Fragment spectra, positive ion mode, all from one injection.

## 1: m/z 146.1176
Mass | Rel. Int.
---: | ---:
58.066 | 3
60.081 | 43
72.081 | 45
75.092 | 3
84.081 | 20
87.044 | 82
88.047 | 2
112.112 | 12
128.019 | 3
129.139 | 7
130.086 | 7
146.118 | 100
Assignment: Ion formula C7H16NO2+; adduct and structure open. RT 0.3 min.
Assigned peaks: 146.118 C7H16NO2+ (precursor) | 130.086 C6H12NO2+ (CH4 lost) | 87.044 C4H7O2+ (C3H9N lost) | 84.081 C5H10N+ (C2H6O2 lost) | 72.081 C4H10N+ (C3H6O2 lost) | 60.081 C3H10N+ (C4H6O2 lost)

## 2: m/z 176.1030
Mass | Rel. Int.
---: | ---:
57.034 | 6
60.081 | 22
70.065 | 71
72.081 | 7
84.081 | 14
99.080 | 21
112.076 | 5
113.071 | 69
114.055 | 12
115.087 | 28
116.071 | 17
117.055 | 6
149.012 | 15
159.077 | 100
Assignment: C6H13N3O3, [M+H]+: Citrulline or an isomer (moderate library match). NC(=O)NCCCC(N)C(=O)O. (Organic acids and derivatives > Carboxylic acids and derivatives). RT 0.3 min.
Assigned peaks: 159.077 C6H11N2O3+ (NH3 lost) | 116.071 C5H10NO2+ (CH4N2O lost) | 115.087 C5H11N2O+ (CH3NO2 lost) | 114.055 C5H8NO2+ (CH6N2O lost) | 113.071 C5H9N2O+ (CH5NO2 lost) | 70.065 C4H8N+

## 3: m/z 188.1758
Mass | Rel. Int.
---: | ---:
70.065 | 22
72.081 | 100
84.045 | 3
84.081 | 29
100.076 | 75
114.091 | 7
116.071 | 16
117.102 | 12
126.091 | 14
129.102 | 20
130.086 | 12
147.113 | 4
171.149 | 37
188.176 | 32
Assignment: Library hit: N1-Acetylspermidine; C9H21N3O; [M+H]+; CC(=O)NCCCNCCCCN. RT 0.3 min.
Assigned peaks: 188.176 C9H22N3O+ (precursor) | 171.149 C9H19N2O+ (NH3 lost) | 129.102 C6H13N2O+ (piece *CNCCCNC(C)=O) | 117.102 C5H13N2O+ (piece *NCCCNC(C)=O) | 114.091 C6H12NO+ (C3H10N2 lost) | 100.076 C5H10NO+ (piece *CCCNC(C)=O) | 84.081 C5H10N+ | 84.045 C4H6NO+ | 72.081 C4H10N+ (piece *CCCCN) | 70.065 C4H8N+

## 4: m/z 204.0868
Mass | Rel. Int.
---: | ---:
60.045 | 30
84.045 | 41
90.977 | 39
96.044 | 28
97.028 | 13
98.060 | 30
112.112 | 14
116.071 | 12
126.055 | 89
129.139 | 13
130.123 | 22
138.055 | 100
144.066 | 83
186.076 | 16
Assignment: Ion formula C8H14NO5+; adduct and structure open. Class: Organooxygen compounds. Possibly formed in the source. RT 0.3 min.
Assigned peaks: 186.076 C8H12NO4+ (H2O lost) | 144.066 C6H10NO3+ (C2H4O2 lost) | 138.055 C7H8NO2+ (CH6O3 lost) | 126.055 C6H8NO2+ (C2H6O3 lost) | 116.071 C5H10NO2+ (C3H4O3 lost) | 98.060 C5H8NO+ | 97.028 C5H5O2+ | 96.044 C5H6NO+ | 84.045 C4H6NO+ | 60.045 C2H6NO+

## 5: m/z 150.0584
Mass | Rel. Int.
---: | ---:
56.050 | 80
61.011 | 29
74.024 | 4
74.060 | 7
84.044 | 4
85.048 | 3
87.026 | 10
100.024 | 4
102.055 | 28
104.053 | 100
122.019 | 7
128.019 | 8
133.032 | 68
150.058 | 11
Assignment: Methionine, C5H11NO2S, [M+H]+, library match (level 2). SMILES NC(CCSC)C(=O)O. Belongs to Carboxylic acids and derivatives. RT 0.3 min.
Assigned peaks: 150.058 C5H12NO2S+ (precursor) | 133.032 C5H9O2S+ (NH3 lost) | 104.053 C4H10NS+ (CH2O2 lost) | 102.055 C4H8NO2+ (CH4S lost) | 87.026 C4H7S+ (CH5NO2 lost) | 84.044 C4H6NO+ (CH6OS lost) | 74.060 C3H8NO+ (C2H4OS lost) | 74.024 C2H4NO2+ (C3H8S lost) | 61.011 C2H5S+ (C3H7NO2 lost) | 56.050 C3H6N+ (C2H6O2S lost)

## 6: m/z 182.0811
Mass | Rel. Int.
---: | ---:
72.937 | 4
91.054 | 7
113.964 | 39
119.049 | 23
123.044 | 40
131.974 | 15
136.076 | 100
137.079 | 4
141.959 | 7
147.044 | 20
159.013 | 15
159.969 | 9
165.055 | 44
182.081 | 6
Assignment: Tyrosine, NC(Cc1ccc(O)cc1)C(=O)O; C9H11NO3, [M+H]+. No standard was run. Class: Carboxylic acids and derivatives. RT 0.4 min.
Structure candidates for C9H11NO3 [M+H]+, most likely first: Tyrosine, NC(Cc1ccc(O)cc1)C(=O)O, p=0.93 | something else, p=0.07
Assigned peaks: 182.081 C9H12NO3+ (precursor) | 165.055 C9H9O3+ (NH3 lost) | 147.044 C9H7O2+ (H2O + NH3 lost) | 136.076 C8H10NO+ tyrosine immonium | 123.044 C7H7O2+ (C2H5NO lost) | 119.049 C8H7O+ (CH5NO2 lost) | 91.054 C7H7+ benzyl/tropylium

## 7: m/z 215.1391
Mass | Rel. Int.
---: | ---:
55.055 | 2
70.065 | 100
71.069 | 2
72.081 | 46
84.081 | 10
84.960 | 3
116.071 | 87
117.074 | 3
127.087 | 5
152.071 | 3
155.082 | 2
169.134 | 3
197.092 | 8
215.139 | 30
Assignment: Level 3: C10H18N2O3 | [M+H]+ | Valylproline or isomer | C1CCN(C(=O)C(N)C(C)C)C1C(=O)O The spectrum does not separate it from H-Pro-Val-OH (CC(C)C(NC(=O)C1CCCN1)C(=O)O). RT 0.4 min.
Assigned peaks: 215.139 C10H19N2O3+ (precursor) | 152.071 C8H10NO2+ (C2H9NO lost) | 127.087 C6H11N2O+ (C4H8O2 lost) | 116.071 C5H10NO2+ (C5H9NO lost) | 84.081 C5H10N+ | 72.081 C4H10N+ | 70.065 C4H8N+ | 55.055 C4H7+

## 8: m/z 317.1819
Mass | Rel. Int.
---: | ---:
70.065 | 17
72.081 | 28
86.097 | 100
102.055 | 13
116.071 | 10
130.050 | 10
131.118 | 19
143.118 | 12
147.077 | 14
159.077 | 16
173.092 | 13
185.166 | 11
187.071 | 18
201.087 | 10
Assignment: C13H25N4O5+; most likely C13H24N4O5 as [M+H]+. No structure assigned. RT 0.5 min.
Assigned peaks: 201.087 C8H13N2O4+ | 187.071 C7H11N2O4+ | 185.166 C10H21N2O+ | 173.092 C7H13N2O3+ | 159.077 C6H11N2O3+ | 147.077 C5H11N2O3+ | 143.118 C7H15N2O+ | 131.118 C6H15N2O+ | 130.050 C5H8NO3+ | 116.071 C5H10NO2+ | 102.055 C4H8NO2+ | 86.097 C5H12N+ | 72.081 C4H10N+ | 70.065 C4H8N+

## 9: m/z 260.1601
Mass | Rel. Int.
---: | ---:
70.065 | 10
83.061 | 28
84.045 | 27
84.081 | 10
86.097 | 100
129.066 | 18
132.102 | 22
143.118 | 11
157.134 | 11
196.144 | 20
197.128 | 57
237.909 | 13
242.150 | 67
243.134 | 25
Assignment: C11H22N3O4+; most likely C11H21N3O4 as [M+H]+. No structure assigned. RT 0.5 min.
Structure candidates for C11H21N3O4 [M+H]+, most likely first: Gln-Ile, CCC(C)C(NC(=O)C(N)CCC(N)=O)C(=O)O, p=0.10 | Gln-Leu, CC(C)CC(NC(=O)C(N)CCC(N)=O)C(=O)O, p=0.06 | something else, p=0.84
Assigned peaks: 243.134 C11H19N2O4+ (NH3 lost) | 242.150 C11H20N3O3+ (H2O lost) | 197.128 C10H17N2O2+ (CH5NO2 lost) | 196.144 C10H18N3O+ (CH2O2 + H2O lost) | 157.134 C8H17N2O+ | 143.118 C7H15N2O+ | 132.102 C6H14NO2+ | 129.066 C5H9N2O2+ | 86.097 C5H12N+ | 84.081 C5H10N+ | 84.045 C4H6NO+ | 83.061 C4H7N2+ | 70.065 C4H8N+

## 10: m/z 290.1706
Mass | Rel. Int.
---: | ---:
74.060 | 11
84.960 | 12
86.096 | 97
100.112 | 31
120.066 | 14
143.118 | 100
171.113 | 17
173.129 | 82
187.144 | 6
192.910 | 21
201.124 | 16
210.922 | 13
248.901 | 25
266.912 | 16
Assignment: C12H24N3O5+; most likely C12H23N3O5 as [M+H]+. No structure assigned. Class: Carboxylic acids and derivatives. RT 0.5 min.
Structure candidates for C12H23N3O5 [M+H]+, most likely first: Leu-Ser-Ala, CC(C)CC(N)C(=O)NC(CO)C(=O)NC(C)C(=O)O, p=0.08 | Ser-Leu-Ala, CC(C)CC(NC(=O)C(N)CO)C(=O)NC(C)C(=O)O, p=0.07 | Gly-Leu-Thr, CC(C)CC(NC(=O)CN)C(=O)NC(C(=O)O)C(C)O, p=0.06 | something else, p=0.79
Assigned peaks: 201.124 C9H17N2O3+ (C3H7NO2 lost) | 187.144 C9H19N2O2+ | 173.129 C8H17N2O2+ | 171.113 C8H15N2O2+ | 143.118 C7H15N2O+ | 120.066 C4H10NO3+ | 100.112 C6H14N+ | 86.096 C5H12N+ | 74.060 C3H8NO+

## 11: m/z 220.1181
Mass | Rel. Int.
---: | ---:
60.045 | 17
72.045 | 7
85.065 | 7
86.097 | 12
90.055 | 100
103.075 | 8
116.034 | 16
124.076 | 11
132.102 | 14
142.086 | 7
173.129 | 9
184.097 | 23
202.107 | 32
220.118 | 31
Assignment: Level 2: pantothenic acid | C9H17NO5 | [M+H]+ | O=C(O)CCNC(=O)C(O)C(C)(C)CO A positional isomer or stereoisomer could give the same spectrum. RT 0.5 min.
Assigned peaks: 220.118 C9H18NO5+ (precursor) | 202.107 C9H16NO4+ (H2O lost) | 184.097 C9H14NO3+ (2 H2O lost) | 142.086 C7H12NO2+ (C2H6O3 lost) | 124.076 C7H10NO+ (C2H8O4 lost) | 116.034 C4H6NO3+ (piece *C(=O)NCCC(=O)O) | 103.075 C5H11O2+ (piece *C(O)C(C)(C)CO) | 90.055 C3H8NO2+ | 86.097 C5H12N+ | 85.065 C5H9O+ | 72.045 C3H6NO+

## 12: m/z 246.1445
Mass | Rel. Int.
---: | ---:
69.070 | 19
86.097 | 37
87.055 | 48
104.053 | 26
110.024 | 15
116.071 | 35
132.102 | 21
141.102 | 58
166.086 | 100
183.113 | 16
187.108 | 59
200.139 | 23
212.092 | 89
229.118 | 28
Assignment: C10H20N3O4+; most likely C10H19N3O4 as [M+H]+. No structure assigned. Class: Carboxylic acids and derivatives. RT 0.5 min.
Structure candidates for C10H19N3O4 [M+H]+, most likely first: Asparaginyl-Isoleucine, CCC(C)C(NC(=O)C(N)CC(N)=O)C(=O)O, p=0.11 | Asn-Leu, CC(C)CC(NC(=O)C(N)CC(N)=O)C(=O)O, p=0.05 | something else, p=0.84
Assigned peaks: 229.118 C10H17N2O4+ (NH3 lost) | 200.139 C9H18N3O2+ (CH2O2 lost) | 187.108 C8H15N2O3+ (C2H5NO lost) | 183.113 C9H15N2O2+ (CH5NO2 lost) | 166.086 C9H12NO2+ (CH8N2O2 lost) | 141.102 C7H13N2O+ | 132.102 C6H14NO2+ | 116.071 C5H10NO2+ | 110.024 C5H4NO2+ | 87.055 C3H7N2O+ | 86.097 C5H12N+ | 69.070 C5H9+

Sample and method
Species: Mus musculus
MS platform: Q Exactive
Preparation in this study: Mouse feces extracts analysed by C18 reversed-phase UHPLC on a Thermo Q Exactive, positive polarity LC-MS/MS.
Genotype: wild type
Material: feces
Medium: high-fat diet
Title: SEED - Fpr1
